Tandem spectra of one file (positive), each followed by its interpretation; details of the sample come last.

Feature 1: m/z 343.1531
Weak (≤ 5 %): 136.0516 164.0806 174.1431 324.2495
Medium (5–30 %): 149.0601 [C9H9O2+] 163.0771 215.0230 314.1051
Strong (> 30 %): 105.0341 [C7H5O+]
Which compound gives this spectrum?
Likely formula C20H22O5 ([M+H]+, ion C20H23O5+). Observed at 304 s.
Possible structures for C20H22O5 [M+H]+ (probability): 20% 2-(2-benzoyloxypropoxy)propyl benzoate, CC(COC(=O)c1ccccc1)OCC(C)OC(=O)c1ccccc1; 10% Di(propylene glycol) dibenzoate, CC(COCC(C)OC(=O)c1ccccc1)OC(=O)c1ccccc1; 70% other

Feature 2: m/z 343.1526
Weak (≤ 5 %): 158.9931 179.0232 179.0704 [C10H11O3+] 229.1293
Medium (5–30 %): 106.0392 163.0755 [C10H11O2+] 240.2313 241.2362
Strong (> 30 %): 105.0327 [C7H5O+]
Which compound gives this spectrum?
Likely formula C20H22O5 ([M+H]+, ion C20H23O5+). Class: Benzene and substituted derivatives. Observed at 327 s.
Possible structures for C20H22O5 [M+H]+ (probability): 20% Di(propylene glycol) dibenzoate, CC(COCC(C)OC(=O)c1ccccc1)OC(=O)c1ccccc1; 7% 2-(2-benzoyloxypropoxy)propyl benzoate, CC(COC(=O)c1ccccc1)OCC(C)OC(=O)c1ccccc1; 73% other

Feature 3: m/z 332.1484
Weak (≤ 5 %): 106.0372
Medium (5–30 %): 150.0638
Strong (> 30 %): 105.0333 [C7H5O+ benzoyl] 149.0600 [C9H9O2+]
What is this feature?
Best structure, with high confidence: Diethylene glycol dibenzoate, O=C(OCCOCCOC(=O)c1ccccc1)c1ccccc1 (C18H18O5, [M+NH4]+). Observed at 355 s.
Possible structures for C18H18O5 [M+NH4]+ (probability): 94% Diethylene glycol dibenzoate, O=C(OCCOCCOC(=O)c1ccccc1)c1ccccc1; 6% other

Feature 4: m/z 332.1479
Medium (5–30 %): 150.0613
Strong (> 30 %): 105.0337 [C7H5O+ benzoyl] 149.0594 [C9H9O2+]
What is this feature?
Best structure, with high confidence: Diethylene glycol dibenzoate, O=C(OCCOCCOC(=O)c1ccccc1)c1ccccc1 (C18H18O5, [M+NH4]+). Observed at 356 s.
Possible structures for C18H18O5 [M+NH4]+ (probability): 95% Diethylene glycol dibenzoate, O=C(OCCOCCOC(=O)c1ccccc1)c1ccccc1; 5% other

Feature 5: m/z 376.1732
Weak (≤ 5 %): 93.0687 [C7H9+] 123.1059 136.0437 142.9346 149.1294 177.1599 222.9899 243.1661 264.0206 358.1855
Medium (5–30 %): 111.0648 122.0329 123.0362 135.0441 [C8H7O2+] 136.9182 139.0358 149.0543 150.0598 158.9928 [C5H3O6+] 159.0459 172.9425 190.9559 199.1414 208.9618 221.0721 247.0536 257.1215 259.1336 276.1332 316.1665 325.1646 355.2243
Strong (> 30 %): 105.0343 121.0287 [C7H5O2+] 163.0747 [C10H11O2+] 179.0696 [C10H11O3+]
Which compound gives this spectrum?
Ion formula C20H26NO6+; adduct and structure open. Observed at 375 s.

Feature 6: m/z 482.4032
Weak (≤ 5 %): 90.0662 131.0704 [C6H11O3+] 134.0906 286.2068
Medium (5–30 %): 85.0995 105.0345 111.1169 [C8H15+] 127.1464 149.0608 183.2127 195.1224 [C8H19O5+] 221.1374 227.2352 [C15H31O+] 239.1465 271.2606 284.1765 465.3758 [C25H53O7+ (NH3 lost)] 466.3775
Strong (> 30 %): 89.0597 133.0848 177.1106 283.1745 [C12H27O7+]
Best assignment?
Likely formula C25H52O7 ([M+NH4]+, ion C25H56NO7+). Class: Organooxygen compounds. Observed at 456 s.
Possible structures for C25H52O7 [M+NH4]+ (probability): 30% CCCCCCCCCCCCCOCCOCCOCCOCCOCCOCCO; 12% CC(C)CCCCCCCCCCOCCOCCOCCOCCOCCOCCO; 58% other

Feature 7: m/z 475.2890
Weak (≤ 5 %): 160.0308 207.0662
Medium (5–30 %): 124.0109 142.0218 170.0140 188.0265 215.0195
Strong (> 30 %): 123.0081 141.0179 [C6H5O4+] 159.0286 [C6H7O5+] 169.0121 [C7H5O5+] 187.0232 [C7H7O6+]
Which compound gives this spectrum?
Likely formula C24H42O9 ([M+H]+, ion C24H43O9+). Observed at 481 s.
Possible structures for C24H42O9 [M+H]+ (probability): 12% CCCCOC(=O)CC(C(=O)OCCCC)C(C(=O)OCCCC)C(O)C(=O)OCCCC (in silico); 88% other

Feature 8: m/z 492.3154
Medium (5–30 %): 98.1054 99.0075 [C4H3O3+] 109.0661 109.1017 [C8H13+] 117.0214 119.0863 135.1051 146.0878 149.1337 155.0675 166.9983 173.0779 186.0078 187.0209 191.1831 195.1086 203.0170 [C7H7O7+] 205.0315 207.0472 211.1442 213.0006 251.0385 [C8H11O9+] 261.0942 299.1457 307.1032 331.1906 363.1730 365.1876 439.1970 441.2091
Strong (> 30 %): 89.0238 [C3H5O3+] 113.0242 139.0014 145.0853 [C7H13O3+] 157.0135 [C6H5O5+] 185.0078 [C7H5O6+]
Identity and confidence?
Likely formula C24H42O9 ([M+NH4]+, ion C24H46NO9+). Observed at 505 s.

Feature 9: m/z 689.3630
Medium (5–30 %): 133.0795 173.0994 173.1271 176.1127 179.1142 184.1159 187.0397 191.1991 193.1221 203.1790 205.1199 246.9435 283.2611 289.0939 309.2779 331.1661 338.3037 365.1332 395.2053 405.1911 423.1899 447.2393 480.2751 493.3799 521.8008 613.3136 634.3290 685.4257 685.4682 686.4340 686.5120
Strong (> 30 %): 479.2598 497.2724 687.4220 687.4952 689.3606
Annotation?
Unknown. Observed at 556 s.

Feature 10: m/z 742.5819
Weak (≤ 5 %): 107.0858 [C8H11+] 161.1367 233.2251 [C17H29+] 246.2331 397.3871
Medium (5–30 %): 250.2506 263.2574 280.2618 [C18H34NO+] 300.2878 [C18H38NO2+] 323.2011 [C22H27O2+] 532.5035 533.5140 545.5119 546.5227 [C36H68NO2+] 562.5179 [C36H68NO3+] 563.5323 724.5671 [C42H78NO8+ (H2O lost)] 739.5691 740.5576 740.5909 742.5918
Strong (> 30 %): 262.2523 [C18H32N+] 309.2766 [C20H37O2+] 544.5099 [C36H66NO2+]
What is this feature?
Likely formula C42H79NO9 ([M+H]+, ion C42H80NO9+). Observed at 649 s.

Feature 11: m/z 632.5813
Medium (5–30 %): 284.2662 323.2545 345.2007 346.2035 629.4722
Strong (> 30 %): 283.2613 [C18H35O2+]
Which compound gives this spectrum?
Likely formula C37H74O6 ([M+NH4]+, ion C37H78NO6+). Observed at 651 s.
Possible structures for C37H74O6 [M+NH4]+ (probability): 50% CCCCCCCCCCCCCCCC(=O)OCCOCCOCCOCCOCCCCCCCCCCCCC; 50% other

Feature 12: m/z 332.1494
Medium (5–30 %): 106.0364 150.0646 181.1160
Strong (> 30 %): 105.0336 [C7H5O+ benzoyl] 149.0597 [C9H9O2+]
Which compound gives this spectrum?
Best structure, with high confidence: Diethylene glycol dibenzoate, O=C(OCCOCCOC(=O)c1ccccc1)c1ccccc1 (C18H18O5, [M+NH4]+). Observed at 780 s.
Possible structures for C18H18O5 [M+NH4]+ (probability): 95% Diethylene glycol dibenzoate, O=C(OCCOCCOC(=O)c1ccccc1)c1ccccc1; 5% other

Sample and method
Sample origin: Homo sapiens
MS platform: maXis
Study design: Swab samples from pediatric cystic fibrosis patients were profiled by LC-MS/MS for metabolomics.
Method: maXis LC-MS/MS
Clinical group: pediatric cystic fibrosis
Dataset: Pediatric CF samples
